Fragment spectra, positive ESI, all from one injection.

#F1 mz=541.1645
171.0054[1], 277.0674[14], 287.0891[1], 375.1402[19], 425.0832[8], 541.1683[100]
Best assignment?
Likely formula C26H30O11 ([M+Na]+, ion C26H30NaO11+). Confidence 0.93. Elutes at 13.4 min.

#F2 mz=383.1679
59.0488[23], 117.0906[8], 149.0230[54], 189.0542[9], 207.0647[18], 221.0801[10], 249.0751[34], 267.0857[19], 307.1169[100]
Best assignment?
Likely formula C19H26O8 ([M+H]+, ion C19H27O8+). Confidence 0.83. Elutes at 12.5 min.

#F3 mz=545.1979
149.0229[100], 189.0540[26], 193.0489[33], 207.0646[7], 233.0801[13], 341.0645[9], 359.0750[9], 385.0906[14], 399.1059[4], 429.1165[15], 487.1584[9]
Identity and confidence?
Ion formula C28H33O11+; adduct and structure open. Confidence 0.97. Elutes at 13.4 min.

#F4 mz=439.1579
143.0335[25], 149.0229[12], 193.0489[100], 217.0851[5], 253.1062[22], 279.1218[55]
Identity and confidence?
Likely formula C21H26O10 ([M+H]+, ion C21H27O10+). Confidence 0.78. Elutes at 12.3 min.

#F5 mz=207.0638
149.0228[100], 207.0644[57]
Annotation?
Ion formula C11H11O4+; adduct and structure open. Likely class: Benzene and substituted derivatives. Confidence 0.99. Elutes at 13.0 min.

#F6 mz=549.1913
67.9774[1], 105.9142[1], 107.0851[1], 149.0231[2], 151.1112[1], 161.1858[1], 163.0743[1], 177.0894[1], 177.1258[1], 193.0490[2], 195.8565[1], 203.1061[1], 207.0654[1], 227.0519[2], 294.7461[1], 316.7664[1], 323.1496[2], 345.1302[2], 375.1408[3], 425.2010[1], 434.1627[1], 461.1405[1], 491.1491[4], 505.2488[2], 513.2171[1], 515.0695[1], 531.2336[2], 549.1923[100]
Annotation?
Ion formula C25H34NaO12+; adduct and structure open. Confidence 0.95. Elutes at 12.8 min.

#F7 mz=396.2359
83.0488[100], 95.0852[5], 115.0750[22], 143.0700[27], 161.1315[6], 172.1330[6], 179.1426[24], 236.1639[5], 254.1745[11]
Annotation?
Best ion formula, uncertain: C21H34NO6+. Confidence 0.53. Elutes at 12.6 min.

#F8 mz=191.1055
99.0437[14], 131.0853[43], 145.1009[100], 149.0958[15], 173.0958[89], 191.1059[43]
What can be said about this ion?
Ion formula C12H15O2+; adduct and structure open. Confidence 1.00. Elutes at 12.3 min.

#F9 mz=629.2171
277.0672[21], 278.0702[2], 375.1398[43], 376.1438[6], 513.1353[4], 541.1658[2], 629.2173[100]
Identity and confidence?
Likely formula C30H38O13 ([M+Na]+, ion C30H38NaO13+). Confidence 0.98. Elutes at 13.4 min.

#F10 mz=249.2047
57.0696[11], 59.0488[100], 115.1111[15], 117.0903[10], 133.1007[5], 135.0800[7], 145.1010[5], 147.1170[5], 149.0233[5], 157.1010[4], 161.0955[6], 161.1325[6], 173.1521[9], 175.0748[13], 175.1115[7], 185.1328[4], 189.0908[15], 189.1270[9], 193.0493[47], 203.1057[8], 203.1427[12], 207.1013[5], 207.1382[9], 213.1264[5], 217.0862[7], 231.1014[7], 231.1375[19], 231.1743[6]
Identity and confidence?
Likely formula C13H28O4 ([M+H]+, ion C13H29O4+). Likely class: Organooxygen compounds. Confidence 0.94. Elutes at 12.2 min.

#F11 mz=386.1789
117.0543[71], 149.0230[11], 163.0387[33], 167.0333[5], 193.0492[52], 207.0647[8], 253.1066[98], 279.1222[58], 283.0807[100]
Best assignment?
Likely formula C18H24O8 ([M+NH4]+, ion C18H28NO8+). Likely class: Benzene and substituted derivatives. Confidence 0.97. Elutes at 12.6 min.

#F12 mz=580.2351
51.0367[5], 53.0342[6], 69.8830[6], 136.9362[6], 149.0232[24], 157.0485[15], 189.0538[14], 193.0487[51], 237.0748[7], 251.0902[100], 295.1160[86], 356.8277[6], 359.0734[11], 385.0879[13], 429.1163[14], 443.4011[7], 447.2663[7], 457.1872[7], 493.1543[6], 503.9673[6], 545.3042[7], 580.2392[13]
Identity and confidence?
Likely formula C28H34O12 ([M+NH4]+, ion C28H38NO12+). Confidence 0.92. Elutes at 13.4 min.

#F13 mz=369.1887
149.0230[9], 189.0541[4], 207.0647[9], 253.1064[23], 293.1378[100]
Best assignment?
Best ion formula, uncertain: C19H29O7+. Confidence 0.84. Elutes at 12.4 min.

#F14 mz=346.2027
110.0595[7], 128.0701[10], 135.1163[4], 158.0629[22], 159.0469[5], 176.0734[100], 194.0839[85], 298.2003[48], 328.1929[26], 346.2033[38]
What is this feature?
Best ion formula, uncertain: C17H32NO4S+. Confidence 0.87. Elutes at 12.4 min.

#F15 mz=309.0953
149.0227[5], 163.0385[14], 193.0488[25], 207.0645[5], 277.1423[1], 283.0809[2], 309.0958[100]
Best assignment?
Ion formula C15H17O7+; adduct and structure open. Confidence 0.95. Elutes at 12.5 min.

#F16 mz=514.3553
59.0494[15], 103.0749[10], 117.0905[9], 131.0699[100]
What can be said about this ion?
Likely formula C24H48O10 ([M+NH4]+, ion C24H52NO10+). Confidence 0.98. Elutes at 12.7 min.
Ranked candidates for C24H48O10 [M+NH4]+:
- CC(O)COC(C)COC(C)COC(C)COC(C)COC(C)COC(C)COC(C)C(=O)O (in silico) (16%)
- CC(O)COC(C)COC(C)COC(C)C(=O)OC(C)COC(C)COC(C)COC(C)CO (8%)
- CC(O)COC(C)COC(C)COC(C)COC(C)COC(C)COC(C)COCCC(=O)O (4%)
- none of these (72%)

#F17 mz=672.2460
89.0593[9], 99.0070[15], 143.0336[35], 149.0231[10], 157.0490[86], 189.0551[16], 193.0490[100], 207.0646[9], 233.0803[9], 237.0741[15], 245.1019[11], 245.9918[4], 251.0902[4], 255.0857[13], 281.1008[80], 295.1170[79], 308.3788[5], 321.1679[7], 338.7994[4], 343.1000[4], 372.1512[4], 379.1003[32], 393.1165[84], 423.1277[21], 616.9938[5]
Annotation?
Likely formula C30H38O16 ([M+NH4]+, ion C30H42NO16+). Confidence 0.81. Elutes at 13.1 min.

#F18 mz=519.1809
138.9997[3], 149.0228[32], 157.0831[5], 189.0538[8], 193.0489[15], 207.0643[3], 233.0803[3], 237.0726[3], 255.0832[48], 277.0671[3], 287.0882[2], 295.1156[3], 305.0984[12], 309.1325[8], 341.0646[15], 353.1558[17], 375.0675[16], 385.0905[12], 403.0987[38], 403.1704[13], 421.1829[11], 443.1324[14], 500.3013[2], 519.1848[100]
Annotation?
Likely formula C24H32O11 ([M+Na]+, ion C24H32NaO11+). Likely class: Carboxylic acids and derivatives. Confidence 0.91. Elutes at 13.1 min.

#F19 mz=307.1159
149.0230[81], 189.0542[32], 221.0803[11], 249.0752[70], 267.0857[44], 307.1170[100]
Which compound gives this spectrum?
Best ion formula, uncertain: C16H19O6+. Confidence 0.72. Elutes at 12.5 min.

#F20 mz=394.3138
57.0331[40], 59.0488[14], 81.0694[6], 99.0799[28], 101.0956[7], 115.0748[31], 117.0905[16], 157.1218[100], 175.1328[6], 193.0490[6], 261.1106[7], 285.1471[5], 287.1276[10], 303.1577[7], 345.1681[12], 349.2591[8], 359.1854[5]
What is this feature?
Likely formula C20H40O6 ([M+NH4]+, ion C20H44NO6+). Likely class: Organooxygen compounds. Confidence 0.93. Elutes at 13.0 min.
Ranked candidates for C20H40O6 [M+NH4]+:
- C=CCOCC(C)OCC(C)OCC(C)OCC(C)OCC(C)OCC (in silico) (8%)
- C=CCOC(C)COC(C)COC(C)COC(C)COC(C)COCC (in silico) (4%)
- none of these (88%)

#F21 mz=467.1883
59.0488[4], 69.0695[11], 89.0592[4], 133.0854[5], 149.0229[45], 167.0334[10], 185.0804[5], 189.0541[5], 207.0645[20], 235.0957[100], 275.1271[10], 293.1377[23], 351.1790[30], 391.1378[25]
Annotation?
Ion formula C23H31O10+; adduct and structure open. Confidence 0.96. Elutes at 13.6 min.

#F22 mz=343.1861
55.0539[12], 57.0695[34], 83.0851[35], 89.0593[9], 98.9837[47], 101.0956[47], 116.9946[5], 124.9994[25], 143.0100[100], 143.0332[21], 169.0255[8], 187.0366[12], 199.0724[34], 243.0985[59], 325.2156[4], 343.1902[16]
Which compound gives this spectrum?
Likely formula C14H31O7P ([M+H]+, ion C14H32O7P+). Likely class: Organic phosphoric acids and derivatives. Confidence 0.96. Elutes at 12.6 min.
Ranked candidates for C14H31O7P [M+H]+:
- bis(2-butoxyethyl) 2-hydroxyethyl phosphate, CCCCOCCOP(=O)(OCCO)OCCOCCCC (30%)
- CCCCOCCOCCOP(=O)(O)OCCOCCCC (in silico) (11%)
- none of these (59%)

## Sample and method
Source given for the study: environmental samples
Acquired on: LTQ Orbitrap Elite
Run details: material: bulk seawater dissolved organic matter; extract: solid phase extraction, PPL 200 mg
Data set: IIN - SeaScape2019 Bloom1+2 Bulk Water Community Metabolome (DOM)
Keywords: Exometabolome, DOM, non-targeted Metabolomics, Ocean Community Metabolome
